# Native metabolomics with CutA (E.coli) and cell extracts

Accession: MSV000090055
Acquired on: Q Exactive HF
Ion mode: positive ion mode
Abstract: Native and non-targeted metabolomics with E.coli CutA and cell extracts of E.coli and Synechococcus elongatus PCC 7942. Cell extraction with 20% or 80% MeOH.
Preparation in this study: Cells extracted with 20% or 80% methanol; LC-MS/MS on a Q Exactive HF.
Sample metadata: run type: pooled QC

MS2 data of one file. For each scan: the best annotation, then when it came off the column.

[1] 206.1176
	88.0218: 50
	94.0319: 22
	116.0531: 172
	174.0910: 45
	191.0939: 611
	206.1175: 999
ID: The ion is C12H16NO2+. tR 3.8 min.
Ranked candidates for C12H15NO2 [M+H]+: 6% 4,7-dimethoxy-2,3-dimethyl-1H-indole, COc1ccc(OC)c2c(C)c(C)[nH]c12 | 4% 6-methoxy-1,3-dimethyl-3,4-dihydroisoquinolin-7-ol, COc1cc2c(cc1O)C(C)=NC(C)C2 | 3% Dehydrosalsolidine, COc1cc2c(cc1OC)C(C)=NCC2 | 87% something else

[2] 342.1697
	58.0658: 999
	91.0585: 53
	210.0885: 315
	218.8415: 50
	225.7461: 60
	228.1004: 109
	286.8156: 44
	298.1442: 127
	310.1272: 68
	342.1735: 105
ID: Peaks explained: 298.1442 C18H20NO3+, 58.0658 C3H8N+. The ion is C20H24NO4+. tR 4.1 min.

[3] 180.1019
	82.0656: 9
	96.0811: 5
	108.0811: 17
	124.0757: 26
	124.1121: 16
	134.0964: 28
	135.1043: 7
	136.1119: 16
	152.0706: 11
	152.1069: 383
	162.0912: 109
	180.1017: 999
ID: Assigned ions: 162.0912 C10H12NO+, 152.1069 C9H14NO+. The ion is C10H14NO2+. tR 3.7 min.

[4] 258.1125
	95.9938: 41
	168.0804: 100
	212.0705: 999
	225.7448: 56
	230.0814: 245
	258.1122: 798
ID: Fragment formulas: 230.0814 C13H12NO3+, 212.0705 C13H10NO2+, 168.0804 C12H10N+. Likely formula C15H15NO3 ([M+H]+, ion C15H16NO3+). tR 3.3 min.
Ranked candidates for C15H15NO3 [M+H]+: 8% ethyl 6-methyl-4-oxo-2-phenyl-1H-pyridine-3-carboxylate, CCOC(=O)c1c(-c2ccccc2)[nH]c(C)cc1=O | 3% CCOC(=O)c1c[nH]c(Cc2ccccc2)cc1=O (in silico) | 89% something else

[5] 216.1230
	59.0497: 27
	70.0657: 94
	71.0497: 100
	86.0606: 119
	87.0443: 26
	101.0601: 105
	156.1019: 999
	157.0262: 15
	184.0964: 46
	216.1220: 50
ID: Main product ions: 184.0964 C9H14NO3+, 156.1019 C8H14NO2+, 101.0601 C5H9O2+, 86.0606 C4H8NO+, 71.0497 C4H7O+, 70.0657 C4H8N+. The ion is C10H18NO4+. tR 3.6 min.
